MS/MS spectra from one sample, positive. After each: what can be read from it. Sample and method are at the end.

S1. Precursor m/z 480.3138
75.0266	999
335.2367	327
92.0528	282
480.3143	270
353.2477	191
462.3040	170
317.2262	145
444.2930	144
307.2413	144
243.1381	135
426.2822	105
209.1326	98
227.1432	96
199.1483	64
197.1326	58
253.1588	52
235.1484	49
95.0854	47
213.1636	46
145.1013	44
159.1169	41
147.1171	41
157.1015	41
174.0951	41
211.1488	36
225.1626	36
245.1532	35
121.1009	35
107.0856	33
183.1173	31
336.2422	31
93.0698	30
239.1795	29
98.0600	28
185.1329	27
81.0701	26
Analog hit: a known compound | CSCCNC1CCC2(C)C(C1)CC(O)C1C2CC(O)C2(C)C(C(C)CCC(=O)O)CCC12 | [M+H]+ | delta -2.0157 | -H2. 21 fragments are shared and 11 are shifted. Formula C27H45NO4S, [M+H]+. The formula is firmer than the structure. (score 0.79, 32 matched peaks). RT = 290 s

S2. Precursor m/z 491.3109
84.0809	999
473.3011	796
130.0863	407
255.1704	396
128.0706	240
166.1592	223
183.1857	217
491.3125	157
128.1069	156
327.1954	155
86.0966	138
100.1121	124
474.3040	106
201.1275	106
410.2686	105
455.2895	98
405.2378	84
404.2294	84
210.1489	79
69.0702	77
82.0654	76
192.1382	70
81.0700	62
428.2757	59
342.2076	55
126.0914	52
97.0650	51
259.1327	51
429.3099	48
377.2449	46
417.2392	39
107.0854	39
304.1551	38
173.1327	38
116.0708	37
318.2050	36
Ion formula probably C27H43N2O6+. Confidence 0.77. RT = 278 s

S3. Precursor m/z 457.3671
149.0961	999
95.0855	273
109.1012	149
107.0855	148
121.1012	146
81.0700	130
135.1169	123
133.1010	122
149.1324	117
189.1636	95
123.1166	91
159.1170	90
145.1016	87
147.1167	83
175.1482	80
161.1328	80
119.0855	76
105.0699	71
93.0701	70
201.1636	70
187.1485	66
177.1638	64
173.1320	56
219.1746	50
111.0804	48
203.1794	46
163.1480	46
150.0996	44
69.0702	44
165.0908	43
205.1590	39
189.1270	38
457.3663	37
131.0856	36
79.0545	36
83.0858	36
C30H49O3+; most likely C30H48O3 as [M+H]+. No structure assigned. Confidence 0.73. RT = 291 s

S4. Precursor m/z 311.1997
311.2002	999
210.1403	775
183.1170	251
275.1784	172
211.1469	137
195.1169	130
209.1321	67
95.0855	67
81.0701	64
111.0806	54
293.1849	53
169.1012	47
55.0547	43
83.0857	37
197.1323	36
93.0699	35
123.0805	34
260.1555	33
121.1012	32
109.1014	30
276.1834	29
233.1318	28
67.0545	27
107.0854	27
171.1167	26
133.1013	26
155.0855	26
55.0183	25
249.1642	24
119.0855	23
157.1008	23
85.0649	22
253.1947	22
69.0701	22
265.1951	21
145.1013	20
The ion is C21H27O2+. Confidence 0.93. RT = 278 s

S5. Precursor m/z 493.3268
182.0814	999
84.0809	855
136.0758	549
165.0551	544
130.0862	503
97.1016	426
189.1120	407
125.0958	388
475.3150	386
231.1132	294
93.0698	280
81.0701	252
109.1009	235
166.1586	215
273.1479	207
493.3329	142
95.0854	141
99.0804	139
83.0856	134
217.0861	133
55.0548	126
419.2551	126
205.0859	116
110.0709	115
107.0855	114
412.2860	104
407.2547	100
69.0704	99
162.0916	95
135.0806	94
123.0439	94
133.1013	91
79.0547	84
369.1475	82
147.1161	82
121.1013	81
The ion is C27H45N2O6+. Confidence 0.96. RT = 262 s

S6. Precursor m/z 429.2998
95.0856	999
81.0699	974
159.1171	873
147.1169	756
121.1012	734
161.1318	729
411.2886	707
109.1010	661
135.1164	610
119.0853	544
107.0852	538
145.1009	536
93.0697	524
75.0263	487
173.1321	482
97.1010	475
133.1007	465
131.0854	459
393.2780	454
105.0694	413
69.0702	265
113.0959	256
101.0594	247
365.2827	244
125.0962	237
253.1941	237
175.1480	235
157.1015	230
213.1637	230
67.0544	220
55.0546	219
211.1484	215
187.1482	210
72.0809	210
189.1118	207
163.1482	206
The ion is C27H41O4+. Confidence 1.00. RT = 293 s

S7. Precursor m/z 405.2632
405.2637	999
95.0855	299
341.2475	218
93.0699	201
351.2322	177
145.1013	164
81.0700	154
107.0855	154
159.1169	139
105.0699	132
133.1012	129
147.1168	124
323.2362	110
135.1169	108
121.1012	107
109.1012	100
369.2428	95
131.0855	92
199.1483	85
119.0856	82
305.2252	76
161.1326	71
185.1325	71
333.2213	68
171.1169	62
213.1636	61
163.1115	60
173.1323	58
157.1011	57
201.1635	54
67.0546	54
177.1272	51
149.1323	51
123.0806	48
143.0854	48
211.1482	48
The ion is C24H37O5+. Class: Steroids and steroid derivatives. Confidence 1.00. RT = 293 s

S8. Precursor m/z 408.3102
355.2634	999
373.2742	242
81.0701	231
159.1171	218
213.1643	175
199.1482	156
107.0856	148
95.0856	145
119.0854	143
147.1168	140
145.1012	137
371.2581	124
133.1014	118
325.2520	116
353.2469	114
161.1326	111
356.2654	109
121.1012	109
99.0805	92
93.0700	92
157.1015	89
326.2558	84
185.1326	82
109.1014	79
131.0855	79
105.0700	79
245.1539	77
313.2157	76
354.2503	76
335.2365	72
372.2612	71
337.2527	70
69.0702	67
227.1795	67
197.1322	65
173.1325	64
The ion is C24H42NO4+. Confidence 1.00. RT = 259 s.
Structure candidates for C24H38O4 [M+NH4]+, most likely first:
37% Apocholic acid, CC(CCC(=O)O)C1CCC2=C3CCC4CC(O)CCC4(C)C3CC(O)C21C
7% 7alpha-hydroxy-3-oxo-5beta-cholan-24-oate, CC(CCC(=O)O)C1CCC2C3C(O)CC4CC(=O)CCC4(C)C3CCC12C
56% none of these

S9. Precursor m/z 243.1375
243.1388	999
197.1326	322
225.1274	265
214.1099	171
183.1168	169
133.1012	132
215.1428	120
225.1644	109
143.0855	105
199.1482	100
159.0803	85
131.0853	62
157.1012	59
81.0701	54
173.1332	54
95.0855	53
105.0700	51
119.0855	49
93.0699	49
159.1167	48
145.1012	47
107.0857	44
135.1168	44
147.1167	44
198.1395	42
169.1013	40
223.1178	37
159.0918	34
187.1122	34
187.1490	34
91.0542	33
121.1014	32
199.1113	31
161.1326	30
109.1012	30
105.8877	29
The ion is C16H19O2+. Confidence 1.00. RT = 280 s

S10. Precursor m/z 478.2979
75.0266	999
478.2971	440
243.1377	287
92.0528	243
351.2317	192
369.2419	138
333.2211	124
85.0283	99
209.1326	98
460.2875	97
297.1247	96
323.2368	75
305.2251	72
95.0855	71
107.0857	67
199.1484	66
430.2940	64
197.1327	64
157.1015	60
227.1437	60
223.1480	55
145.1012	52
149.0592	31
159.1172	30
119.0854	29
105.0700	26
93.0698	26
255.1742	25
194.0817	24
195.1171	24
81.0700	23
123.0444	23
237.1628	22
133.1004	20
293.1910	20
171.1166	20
C27H44NO4S+; most likely C27H43NO4S as [M+H]+. No structure assigned. Confidence 0.91. RT = 293 s.
Structure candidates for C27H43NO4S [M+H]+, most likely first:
14% CSCCNC(=O)CCC(C)C1CCC2C3C(=O)CC4CC(O)CCC4(C)C3CC(=O)C12C (in silico)
86% none of these

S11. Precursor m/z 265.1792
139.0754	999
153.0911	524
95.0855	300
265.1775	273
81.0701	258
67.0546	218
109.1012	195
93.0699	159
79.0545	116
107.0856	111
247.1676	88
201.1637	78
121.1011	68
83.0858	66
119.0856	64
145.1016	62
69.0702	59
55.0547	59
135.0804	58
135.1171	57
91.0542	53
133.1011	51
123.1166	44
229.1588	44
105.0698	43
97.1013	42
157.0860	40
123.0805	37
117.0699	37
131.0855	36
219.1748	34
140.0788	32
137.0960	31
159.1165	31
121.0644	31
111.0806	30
The ion is C16H25O3+. Confidence 1.00. RT = 276 s

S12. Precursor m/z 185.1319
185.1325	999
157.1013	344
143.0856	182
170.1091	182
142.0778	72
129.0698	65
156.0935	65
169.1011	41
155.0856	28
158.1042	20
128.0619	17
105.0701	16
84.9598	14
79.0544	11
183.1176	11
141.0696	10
The ion is C14H17+. Confidence 1.00. RT = 297 s.
Structure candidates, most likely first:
30% Chamazulene, CCc1ccc(C)c2ccc(C)c-2c1 as [M+H]+
4% CC1=CC2=C(C)C3(CC3)C(C)C(O)C2=C1 as [M+H-H2O]+
66% none of these

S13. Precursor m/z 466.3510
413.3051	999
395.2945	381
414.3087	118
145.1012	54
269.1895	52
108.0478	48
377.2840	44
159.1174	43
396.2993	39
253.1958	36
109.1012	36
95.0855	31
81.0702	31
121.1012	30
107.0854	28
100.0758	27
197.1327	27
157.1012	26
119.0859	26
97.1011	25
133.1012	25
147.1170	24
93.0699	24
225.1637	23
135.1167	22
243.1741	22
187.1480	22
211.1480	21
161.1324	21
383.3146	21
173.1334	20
The ion is C27H48NO5+. Confidence 1.00. RT = 297 s

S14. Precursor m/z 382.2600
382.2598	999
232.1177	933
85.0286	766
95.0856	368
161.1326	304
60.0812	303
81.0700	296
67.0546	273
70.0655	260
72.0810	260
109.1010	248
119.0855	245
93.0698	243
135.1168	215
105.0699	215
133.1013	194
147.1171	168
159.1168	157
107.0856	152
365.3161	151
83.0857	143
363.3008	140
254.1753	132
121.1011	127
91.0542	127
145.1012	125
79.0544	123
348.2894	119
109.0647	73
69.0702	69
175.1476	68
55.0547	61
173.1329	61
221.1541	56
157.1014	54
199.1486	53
Level 3: CAR 14:3;O | C21H35NO5 | [M+H]+. RT = 283 s

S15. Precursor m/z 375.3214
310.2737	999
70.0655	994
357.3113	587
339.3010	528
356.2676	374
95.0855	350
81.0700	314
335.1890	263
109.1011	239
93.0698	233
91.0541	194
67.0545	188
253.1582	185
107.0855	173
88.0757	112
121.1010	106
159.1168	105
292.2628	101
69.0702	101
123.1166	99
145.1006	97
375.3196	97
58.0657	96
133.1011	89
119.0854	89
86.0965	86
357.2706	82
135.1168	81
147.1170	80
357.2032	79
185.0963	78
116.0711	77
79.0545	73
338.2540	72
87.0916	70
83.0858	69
Ion formula probably C20H43N2O4+. Confidence 0.74. RT = 288 s

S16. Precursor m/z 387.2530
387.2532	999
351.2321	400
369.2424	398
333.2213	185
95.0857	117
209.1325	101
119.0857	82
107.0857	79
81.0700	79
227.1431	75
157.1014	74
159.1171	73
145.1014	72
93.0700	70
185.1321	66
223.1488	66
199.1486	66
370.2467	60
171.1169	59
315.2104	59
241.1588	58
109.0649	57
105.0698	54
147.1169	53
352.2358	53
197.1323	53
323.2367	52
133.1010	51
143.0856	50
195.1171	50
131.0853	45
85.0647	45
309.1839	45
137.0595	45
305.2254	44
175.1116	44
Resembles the [M+H-2H2O]+ spectrum of 3alpha,6beta,7beta,12alpha-Tetrahydroxy-5beta-cholan-24-oic Acid (CC(CCC(=O)O)C1CCC2C3C(O)C(O)C4CC(O)CCC4(C)C3CC(O)C12C, m/z 389.2686); the precursor differs by -H2. (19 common, 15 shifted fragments) Ion formula C24H35O4+. The scaffold is a hypothesis. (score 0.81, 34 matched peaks). RT = 268 s

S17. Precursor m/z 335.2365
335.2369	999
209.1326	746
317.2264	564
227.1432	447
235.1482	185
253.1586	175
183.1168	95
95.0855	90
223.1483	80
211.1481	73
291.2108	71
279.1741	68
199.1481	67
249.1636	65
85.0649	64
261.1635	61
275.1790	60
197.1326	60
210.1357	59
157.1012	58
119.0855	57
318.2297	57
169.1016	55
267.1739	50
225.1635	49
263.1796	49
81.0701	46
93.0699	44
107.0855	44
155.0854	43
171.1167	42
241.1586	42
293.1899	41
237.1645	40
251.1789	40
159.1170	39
Ion formula probably C24H31O+. Confidence 0.85. RT = 278 s

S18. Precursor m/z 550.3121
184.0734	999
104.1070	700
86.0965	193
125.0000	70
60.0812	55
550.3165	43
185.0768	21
The ion is C26H49NO9P+. Confidence 0.93. RT = 287 s

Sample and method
Species: Homo sapiens
Instrument: Q Exactive
Preparation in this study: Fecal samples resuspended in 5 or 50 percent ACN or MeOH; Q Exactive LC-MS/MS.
Run details: material: feces; extract: 50% acetonitrile
Project: Fecal characterization test dataset
Keywords: feces
MassIVE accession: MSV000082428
